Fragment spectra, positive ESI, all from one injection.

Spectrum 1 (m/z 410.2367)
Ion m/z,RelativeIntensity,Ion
91.053,10,C7H7+
105.070,15,C8H9+
107.085,11,C8H11+
117.069,10,C9H9+
119.085,21,C9H11+
121.101,11,C9H13+
126.022,100,C2H8NO3S+
129.070,9,C10H9+
131.085,21,C10H11+
133.101,22,C10H13+
135.116,12,C10H15+
145.101,28,C11H13+
147.117,18,C11H15+
149.096,11,C10H13O+
159.117,24,C12H15+
161.134,14,
171.117,11,C13H15+
173.133,21,C13H17+
175.148,17,C13H19+
183.117,13,C14H15+
185.134,12,
187.149,20,
197.132,11,C15H17+
201.164,20,C15H21+
243.211,11,C18H27+
267.212,24,
285.222,34,C20H29O+
410.235,13,precursor
Interpretation: C22H35NO4S, seen as [M+H]+: FA 20:5 amide of taurine. Eluted at 7.0 min.

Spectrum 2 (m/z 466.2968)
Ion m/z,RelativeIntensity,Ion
91.054,12,C7H7+
93.069,6,C7H9+
95.086,7,C7H11+
105.069,7,C8H9+
107.086,8,C8H11+
109.101,10,
117.070,11,C9H9+
119.049,15,C8H7O+
119.085,8,C9H11+
121.101,9,C9H13+
123.044,20,C7H7O2+
131.086,12,C10H11+
133.101,11,C10H13+
135.116,8,C10H15+
136.075,100,C8H10NO+
137.079,12,
145.102,12,C11H13+
147.044,13,C9H7O2+
147.118,11,
159.117,13,C12H15+
161.133,7,C12H17+
165.055,63,C9H9O3+
166.058,7,
173.133,7,
175.148,7,C13H19+
182.081,28,C9H12NO3+
201.164,9,C15H21+
215.181,8,
Interpretation: Lipid FA 20:5 amide of tyrosine (C29H39NO4, [M+H]+), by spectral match. The chain is known only by its carbons and double bonds. Eluted at 7.1 min.

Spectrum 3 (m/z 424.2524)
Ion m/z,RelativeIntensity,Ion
93.068,12,
95.084,9,
105.069,11,
107.084,15,C8H11+
108.010,7,C2H6NO2S+
119.085,19,C9H11+
121.100,21,
126.022,100,C2H8NO3S+
131.085,12,C10H11+
133.101,28,C10H13+
135.116,31,C10H15+
145.101,14,C11H13+
147.118,22,
149.131,8,
159.116,15,C12H15+
161.134,23,
163.113,7,
173.132,10,C13H17+
175.146,22,
183.116,9,C14H15+
187.148,17,C14H19+
189.165,21,
199.148,16,C15H19+
203.140,14,
208.064,10,C7H14NO4S+
281.224,7,
299.238,34,C21H31O+
424.251,15,precursor
Interpretation: Composition C23H38NO4S+; not identified further. Confidence 0.99. Eluted at 7.3 min.

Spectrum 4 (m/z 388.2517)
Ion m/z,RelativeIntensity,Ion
79.052,9,
81.069,16,
93.069,9,C7H9+
95.084,19,
105.069,9,C8H9+
107.085,11,C8H11+
108.011,7,C2H6NO2S+
109.101,8,C8H13+
119.085,13,C9H11+
121.102,10,C9H13+
126.022,100,C2H8NO3S+
129.070,6,
131.085,15,
133.101,12,C10H13+
135.117,10,C10H15+
143.085,6,
145.101,11,
147.117,12,C11H15+
149.132,7,C11H17+
159.118,10,
161.133,6,C12H17+
171.117,10,
175.150,11,
185.132,7,
187.148,7,
215.181,6,
263.236,12,C18H31O+
371.299,11,
Interpretation: C20H37NO4S, [M+H]+: FA 18:2 amide of taurine or an isomer (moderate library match). The chain is known only by its carbons and double bonds. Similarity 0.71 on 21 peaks. Eluted at 7.3 min.

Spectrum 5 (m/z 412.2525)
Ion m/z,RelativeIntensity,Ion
91.055,13,C7H7+
93.069,16,
95.085,18,C7H11+
105.070,30,C8H9+
107.084,22,
119.084,20,C9H11+
121.101,30,C9H13+
126.022,100,C2H8NO3S+
131.085,18,C10H11+
133.102,30,
145.100,11,C11H13+
147.117,22,C11H15+
149.096,11,C10H13O+
149.132,10,C11H17+
157.101,18,C12H13+
161.134,13,
171.119,15,
175.148,21,C13H19+
185.132,17,C14H17+
189.165,17,
194.048,12,C6H12NO4S+
203.144,10,
203.179,26,C15H23+
245.227,29,C18H29+
259.243,16,
269.227,32,C20H29+
287.238,53,C20H31O+
288.242,13,
Interpretation: FA 20:4 amide of taurine, C22H37NO4S, [M+H]+ (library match). Eluted at 7.4 min.

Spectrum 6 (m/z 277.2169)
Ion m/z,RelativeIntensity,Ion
79.054,48,C6H7+
81.069,52,C6H9+
91.054,44,C7H7+
93.069,100,C7H9+
95.085,41,C7H11+
105.070,37,C8H9+
107.085,60,C8H11+
109.101,21,C8H13+
119.085,43,C9H11+
121.101,78,C9H13+
131.086,19,C10H11+
133.101,49,C10H13+
135.117,60,C10H15+
143.085,16,C11H11+
145.100,18,C11H13+
147.117,41,C11H15+
149.096,16,C10H13O+
149.132,35,C11H17+
159.114,13,
161.133,20,C12H17+
163.112,9,C11H15O+
163.148,26,C12H19+
171.116,11,
173.132,9,C13H17+
175.148,16,C13H19+
177.165,10,
185.133,9,
277.218,22,precursor
Interpretation: Composition C18H29O2+; not identified further. Confidence 1.00. Eluted at 7.5 min.

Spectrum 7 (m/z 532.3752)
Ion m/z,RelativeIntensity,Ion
86.096,6,C5H12N+
104.106,33,
105.112,2,
124.998,2,
146.982,7,C2H5NaO4P+
184.074,5,
258.108,4,
429.278,2,
471.285,7,
473.301,100,C23H47NaO6P+ (C3H9N lost)
474.304,26,
475.309,7,
532.376,13,precursor
Interpretation: Lipid LPC O-18:0 (C26H56NO6P, [M+Na]+), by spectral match. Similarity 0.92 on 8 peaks. Eluted at 7.6 min.

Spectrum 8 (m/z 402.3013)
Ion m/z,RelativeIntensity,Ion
79.053,27,
81.070,27,C6H9+
91.053,68,C7H7+
93.070,42,C7H9+
105.069,52,C8H9+
107.086,32,C8H11+
117.069,53,C9H9+
118.086,79,C5H12NO2+
119.086,64,C9H11+
121.101,21,C9H13+
129.070,33,C10H9+
131.086,100,C10H11+
133.102,54,C10H13+
135.117,24,C10H15+
141.069,25,C11H9+
143.086,33,C11H11+
145.101,85,C11H13+
147.117,35,C11H15+
157.101,25,C12H13+
159.117,60,C12H15+
161.134,28,
171.116,36,C13H15+
173.134,40,
185.132,26,C14H17+
187.150,21,
201.164,43,C15H21+
267.210,32,C20H27+
285.221,47,C20H29O+
Interpretation: Lipid FA 20:5 amide of valine (C25H39NO3, [M+H]+), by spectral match. Eluted at 7.6 min.

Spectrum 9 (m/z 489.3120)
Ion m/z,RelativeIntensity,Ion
91.054,3,C7H7+
95.085,3,C7H11+
105.070,4,C8H9+
117.070,2,C9H9+
118.066,4,C8H8N+
119.084,4,
130.067,4,
131.083,4,
132.080,6,C9H10N+
144.081,8,C10H10N+
146.061,29,C9H8NO+
147.064,3,
159.092,28,C10H11N2+
159.116,5,
160.094,3,
170.061,4,
173.133,2,
185.134,3,
188.071,100,
189.075,15,
201.165,2,
205.098,9,C11H13N2O2+
487.366,2,
Interpretation: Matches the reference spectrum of FA 20:5 amide of tryptophan: C31H40N2O3, ion [M+H]+. Eluted at 7.6 min.

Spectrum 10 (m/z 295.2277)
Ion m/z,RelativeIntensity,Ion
79.054,10,C6H7+
81.069,15,C6H9+
83.085,10,C6H11+
93.070,19,C7H9+
95.084,42,
97.064,7,C6H9O+
105.070,10,C8H9+
107.085,32,C8H11+
109.065,11,C7H9O+
109.101,19,C8H13+
111.079,7,
121.100,30,
123.080,20,C8H11O+
123.117,8,C9H15+
133.100,8,C10H13+
135.117,28,C10H15+
137.096,12,C9H13O+
139.112,46,C9H15O+
147.117,16,C11H15+
149.133,12,C11H17+
151.111,61,C10H15O+
152.115,7,
165.126,18,C11H17O+
235.171,12,
249.221,16,C17H29O+ (CH2O2 lost)
277.217,70,C18H29O2+ (H2O lost)
278.219,8,
295.227,100,precursor
Interpretation: C18H31O3+; most likely C18H30O3 as [M+H]+. No structure assigned. Confidence 0.92. Eluted at 7.6 min.
Chance of each structure for C18H30O3 [M+H]+: 0.45 CCCc1oc(CCCCCCCCC(=O)O)c(C)c1C; 0.03 5-pentyl-2-furannonanoic acid, CCCCCc1ccc(CCCCCCCCC(=O)O)o1; 0.52 not listed

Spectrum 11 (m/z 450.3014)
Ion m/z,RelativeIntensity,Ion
91.054,5,C7H7+
93.069,4,C7H9+
95.085,3,C7H11+
103.054,5,C8H7+
105.069,5,C8H9+
117.069,6,C9H9+
119.085,5,C9H11+
120.080,100,C8H10N+
121.084,9,
129.070,4,C10H9+
131.048,4,C9H7O+
131.085,11,C10H11+
133.101,5,C10H13+
143.085,3,C11H11+
145.102,8,C11H13+
147.118,3,C11H15+
149.060,5,C9H9O2+
159.118,6,
166.087,31,C9H12NO2+
167.091,2,
169.101,3,C13H13+
171.118,3,
173.133,4,C13H17+
185.132,3,C14H17+
187.149,4,C14H19+
201.164,5,C15H21+
267.210,3,C20H27+
285.221,3,C20H29O+
Interpretation: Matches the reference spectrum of FA 20:5 amide of phenylalanine: C29H39NO3, ion [M+H]+. Eluted at 7.7 min.

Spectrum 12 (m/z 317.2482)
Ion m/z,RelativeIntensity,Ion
79.054,31,C6H7+
81.068,19,
91.054,41,C7H7+
93.070,69,C7H9+
95.085,47,C7H11+
105.069,56,C8H9+
107.085,42,C8H11+
109.100,25,
119.085,60,C9H11+
121.101,100,C9H13+
131.085,34,C10H11+
133.100,63,C10H13+
135.117,89,C10H15+
143.086,15,C11H11+
145.101,30,C11H13+
147.117,66,C11H15+
149.132,23,C11H17+
159.115,23,
161.132,74,C12H17+
163.111,18,C11H15O+
171.117,17,C13H15+
175.147,50,C13H19+
185.133,24,C14H17+
189.165,33,
207.139,16,
221.153,48,C14H21O2+ (C7H12 lost)
235.170,32,
317.247,42,precursor
Interpretation: Composition C21H33O2+; not identified further. Confidence 1.00. Eluted at 7.9 min.

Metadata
Species: Kyphosus hawaiiensis
Mass spectrometer: maXis
Study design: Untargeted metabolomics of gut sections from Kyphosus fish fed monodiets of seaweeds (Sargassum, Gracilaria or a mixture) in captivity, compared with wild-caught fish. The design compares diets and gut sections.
Preparation in this study: Gut section extracts analysed by untargeted LC-MS/MS on a maXis qTOF instrument; extraction blanks included.
Setting: wild-caught
Treatment: wild diet
Material: gut (foregut or midgut)
Title: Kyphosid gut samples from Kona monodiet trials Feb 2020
